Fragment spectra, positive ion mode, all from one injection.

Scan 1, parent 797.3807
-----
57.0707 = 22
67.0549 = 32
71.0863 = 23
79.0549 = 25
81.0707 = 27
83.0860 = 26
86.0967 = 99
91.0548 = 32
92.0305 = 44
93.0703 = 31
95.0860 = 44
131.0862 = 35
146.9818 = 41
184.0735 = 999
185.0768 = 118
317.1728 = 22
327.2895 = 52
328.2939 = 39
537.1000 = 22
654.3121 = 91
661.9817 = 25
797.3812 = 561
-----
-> No annotation. Eluted at 1006 s.

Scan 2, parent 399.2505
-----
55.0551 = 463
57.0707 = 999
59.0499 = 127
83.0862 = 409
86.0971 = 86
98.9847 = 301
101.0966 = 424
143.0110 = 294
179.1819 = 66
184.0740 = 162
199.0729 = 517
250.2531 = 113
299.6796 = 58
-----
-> Peaks explained: 199.0729 C6H16O5P+, 101.0966 C6H13O+, 57.0707 C4H9+, 55.0551 C4H7+. [M+H]+ of C18H39O7P: Tri(butoxyethyl)phosphate, CCCCOCCOP(=O)(OCCOCCCC)OCCOCCCC, or an isomer much like it. Class: Organic phosphoric acids and derivatives. (p = 0.93). Eluted at 981 s.
Candidates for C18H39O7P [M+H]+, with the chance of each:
  Tri(butoxyethyl)phosphate, CCCCOCCOP(=O)(OCCOCCCC)OCCOCCCC: 0.47
  not listed: 0.53

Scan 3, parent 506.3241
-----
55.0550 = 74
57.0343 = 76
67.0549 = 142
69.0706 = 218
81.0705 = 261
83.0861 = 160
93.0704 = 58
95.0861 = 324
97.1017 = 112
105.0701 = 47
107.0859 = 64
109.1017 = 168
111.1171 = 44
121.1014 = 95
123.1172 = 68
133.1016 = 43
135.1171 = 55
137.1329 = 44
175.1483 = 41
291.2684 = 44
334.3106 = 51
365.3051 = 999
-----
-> Main product ions: 109.1017 C8H13+, 95.0861 C7H11+, 81.0705 C6H9+, 69.0706 C5H9+. LPE 20:2, C25H48NO7P, [M+H]+; lysophosphatidylethanolamine by its class-specific fragments. Eluted at 1016 s.

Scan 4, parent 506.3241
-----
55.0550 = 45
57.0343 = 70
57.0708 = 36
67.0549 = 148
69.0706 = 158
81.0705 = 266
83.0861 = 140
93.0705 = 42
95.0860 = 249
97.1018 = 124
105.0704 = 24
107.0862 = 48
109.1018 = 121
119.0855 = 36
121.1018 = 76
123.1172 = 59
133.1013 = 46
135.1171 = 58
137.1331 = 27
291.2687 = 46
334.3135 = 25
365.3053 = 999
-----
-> Level 3: LPE 20:2 | C25H48NO7P | [M+H]+. Eluted at 996 s.

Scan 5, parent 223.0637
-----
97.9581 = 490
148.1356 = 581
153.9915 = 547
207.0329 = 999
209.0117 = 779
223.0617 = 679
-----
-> Unassigned. Eluted at 1012 s.

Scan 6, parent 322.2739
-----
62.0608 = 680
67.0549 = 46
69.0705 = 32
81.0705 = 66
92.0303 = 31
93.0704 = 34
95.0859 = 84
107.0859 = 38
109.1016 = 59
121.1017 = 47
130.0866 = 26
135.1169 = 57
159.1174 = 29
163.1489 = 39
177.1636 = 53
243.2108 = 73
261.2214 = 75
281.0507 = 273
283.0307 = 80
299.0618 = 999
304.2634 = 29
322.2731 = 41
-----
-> Main product ions: 261.2214 C18H29O+, 243.2108 C18H27+, 95.0859 C7H11+, 62.0608 C2H8NO+. Fragments are those of a N-acylethanolamine. Mass fits NAE 18:3, C20H35NO2, as [M+H]+. Eluted at 1011 s.

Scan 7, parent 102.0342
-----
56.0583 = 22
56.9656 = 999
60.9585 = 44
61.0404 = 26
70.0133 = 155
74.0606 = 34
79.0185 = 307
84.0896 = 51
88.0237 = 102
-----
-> Unknown. Eluted at 982 s.

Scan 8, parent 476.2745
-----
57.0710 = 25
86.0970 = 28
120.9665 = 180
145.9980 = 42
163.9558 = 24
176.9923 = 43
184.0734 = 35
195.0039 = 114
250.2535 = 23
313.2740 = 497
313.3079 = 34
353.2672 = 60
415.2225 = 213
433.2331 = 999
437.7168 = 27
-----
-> LPE 16:0, C21H44NO7P, [M+Na]+ (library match). Branching and the place of the chain on the backbone are not determined. Belongs to lysophosphatidylethanolamine. Eluted at 983 s.

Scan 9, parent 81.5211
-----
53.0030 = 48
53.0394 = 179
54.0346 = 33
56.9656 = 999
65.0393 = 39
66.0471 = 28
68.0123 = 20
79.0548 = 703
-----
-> No annotation. Eluted at 1046 s.

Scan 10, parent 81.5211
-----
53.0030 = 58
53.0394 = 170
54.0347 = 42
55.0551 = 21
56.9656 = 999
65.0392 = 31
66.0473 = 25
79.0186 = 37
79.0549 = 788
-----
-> Not annotated. Eluted at 996 s.

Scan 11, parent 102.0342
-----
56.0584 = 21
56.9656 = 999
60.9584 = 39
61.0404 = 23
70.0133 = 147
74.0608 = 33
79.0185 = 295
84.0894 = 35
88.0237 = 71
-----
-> Unassigned. Eluted at 993 s.

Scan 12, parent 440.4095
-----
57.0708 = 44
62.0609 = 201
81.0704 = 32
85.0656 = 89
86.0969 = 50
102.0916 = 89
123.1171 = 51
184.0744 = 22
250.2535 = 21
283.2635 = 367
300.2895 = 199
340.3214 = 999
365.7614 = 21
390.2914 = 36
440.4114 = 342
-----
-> Fragments: 340.3214 C21H42NO2+, 283.2635 C18H35O2+, 62.0609 C2H8NO+. Likely formula C27H53NO3 ([M+H]+, ion C27H54NO3+). Class: Fatty Acyls. (p = 0.97). Eluted at 1049 s.
Candidates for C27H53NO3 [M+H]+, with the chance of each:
  CCCCCCCCCCCCCCCC(=O)OCCN1C(C)(C)CC(O)CC1(C)C (in silico): 0.20
  not listed: 0.80

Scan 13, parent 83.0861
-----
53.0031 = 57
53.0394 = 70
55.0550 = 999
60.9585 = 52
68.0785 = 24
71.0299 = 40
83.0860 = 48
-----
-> No confident match or formula. Eluted at 1027 s.

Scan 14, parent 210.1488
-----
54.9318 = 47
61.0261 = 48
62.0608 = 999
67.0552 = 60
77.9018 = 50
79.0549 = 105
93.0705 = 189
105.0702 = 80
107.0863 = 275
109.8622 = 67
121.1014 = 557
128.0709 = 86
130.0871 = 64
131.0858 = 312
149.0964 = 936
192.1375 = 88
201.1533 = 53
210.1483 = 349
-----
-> Peaks explained: 149.0964 C10H13O+, 121.1014 C9H13+, 62.0608 C2H8NO+. Composition C12H20NO2+; not identified further. (p = 1.00). Eluted at 1001 s.

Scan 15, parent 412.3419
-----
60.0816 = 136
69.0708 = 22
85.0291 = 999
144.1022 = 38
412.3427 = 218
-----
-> Peaks explained: 85.0291 C4H5O2+, 60.0816 C3H10N+. Composition C24H46NO4+; not identified further. Class: Fatty Acyls. (p = 1.00). Eluted at 996 s.

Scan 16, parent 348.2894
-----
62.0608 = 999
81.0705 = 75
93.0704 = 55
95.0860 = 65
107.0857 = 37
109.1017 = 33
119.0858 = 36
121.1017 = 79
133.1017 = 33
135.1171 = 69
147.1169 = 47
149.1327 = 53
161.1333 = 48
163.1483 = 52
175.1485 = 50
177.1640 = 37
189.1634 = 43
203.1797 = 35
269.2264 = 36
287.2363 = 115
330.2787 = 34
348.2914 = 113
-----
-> Level 3: NAE 20:4 | C22H37NO2 | [M+H]+. The chain is known only by its carbons and double bonds. Eluted at 1037 s.

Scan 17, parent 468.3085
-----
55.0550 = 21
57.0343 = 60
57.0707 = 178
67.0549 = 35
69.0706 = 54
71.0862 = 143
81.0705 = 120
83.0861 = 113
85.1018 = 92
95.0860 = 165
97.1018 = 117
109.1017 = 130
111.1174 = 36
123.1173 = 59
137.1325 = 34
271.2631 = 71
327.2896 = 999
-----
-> LPE 17:0, C22H46NO7P, [M+H]+; lysophosphatidylethanolamine by its class-specific fragments. Branching and the place of the chain on the backbone are not determined. Eluted at 1002 s.

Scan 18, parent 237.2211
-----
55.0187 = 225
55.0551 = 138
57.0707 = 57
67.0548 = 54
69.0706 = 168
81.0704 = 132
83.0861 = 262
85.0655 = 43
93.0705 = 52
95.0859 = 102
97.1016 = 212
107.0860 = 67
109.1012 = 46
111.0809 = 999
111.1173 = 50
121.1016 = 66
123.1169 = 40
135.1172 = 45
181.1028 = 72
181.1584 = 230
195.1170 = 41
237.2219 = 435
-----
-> Fragment formulas: 111.0809 C7H11O+, 83.0861 C6H11+. Composition C16H29O+; not identified further. (p = 1.00). Eluted at 983 s.

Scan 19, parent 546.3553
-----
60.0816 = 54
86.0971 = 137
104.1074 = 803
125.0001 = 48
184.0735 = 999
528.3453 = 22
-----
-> Main product ions: 184.0735 C5H15NO4P+, 104.1074 C5H14NO+. [M+H]+ of LPC 20:3, C28H52NO7P (rule-based lipid annotation). Eluted at 986 s.

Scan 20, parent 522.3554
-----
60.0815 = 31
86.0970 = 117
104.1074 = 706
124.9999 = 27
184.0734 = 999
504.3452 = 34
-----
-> Level 3: LPC 18:1 | C26H52NO7P | [M+H]+. Eluted at 1011 s.

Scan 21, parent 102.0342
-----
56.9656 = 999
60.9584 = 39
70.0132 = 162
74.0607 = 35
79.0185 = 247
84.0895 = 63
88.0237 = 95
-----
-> Unknown. Eluted at 1059 s.

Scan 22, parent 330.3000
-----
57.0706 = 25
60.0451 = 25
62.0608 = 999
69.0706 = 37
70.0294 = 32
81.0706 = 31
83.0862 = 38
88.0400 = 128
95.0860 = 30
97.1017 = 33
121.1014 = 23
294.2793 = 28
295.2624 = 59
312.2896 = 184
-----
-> Likely formula C19H39NO3 ([M+H]+, ion C19H40NO3+). Class: Organonitrogen compounds. (p = 0.99). Eluted at 1033 s.
Candidates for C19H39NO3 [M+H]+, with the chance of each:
  CCCCCCCCCCCCCCC(O)CC(=O)NCCO (in silico): 0.13
  not listed: 0.87

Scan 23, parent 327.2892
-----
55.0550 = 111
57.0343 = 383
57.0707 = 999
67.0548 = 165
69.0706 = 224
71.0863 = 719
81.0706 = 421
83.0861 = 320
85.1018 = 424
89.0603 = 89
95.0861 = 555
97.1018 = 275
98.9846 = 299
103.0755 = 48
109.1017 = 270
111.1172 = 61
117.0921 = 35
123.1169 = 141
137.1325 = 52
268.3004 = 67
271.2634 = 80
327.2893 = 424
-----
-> Lipid MG 17:0 (C20H40O4, [M+H-H2O]+); chains and positions are not fixed. (p = 0.94). Eluted at 986 s.

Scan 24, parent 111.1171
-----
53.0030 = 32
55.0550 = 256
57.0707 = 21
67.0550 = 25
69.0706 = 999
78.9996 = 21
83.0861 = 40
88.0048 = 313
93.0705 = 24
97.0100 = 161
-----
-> Composition C8H15+; not identified further. (p = 0.99). Eluted at 1059 s.

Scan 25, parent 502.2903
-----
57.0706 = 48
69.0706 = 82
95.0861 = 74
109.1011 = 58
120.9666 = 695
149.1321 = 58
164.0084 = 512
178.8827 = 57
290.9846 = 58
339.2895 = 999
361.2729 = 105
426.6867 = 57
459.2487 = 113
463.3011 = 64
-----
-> Likely formula C23H46NO7P ([M+Na]+, ion C23H46NNaO7P+). Class: Glycerophospholipids. (p = 0.96). Eluted at 988 s.

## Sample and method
Source: Caenorhabditis elegans
Acquired on: Q Exactive HF
Genotype: glo-1 null mutant
Material: spent medium (exo-metabolome)
Method: MS2 acquisition: top5
Project: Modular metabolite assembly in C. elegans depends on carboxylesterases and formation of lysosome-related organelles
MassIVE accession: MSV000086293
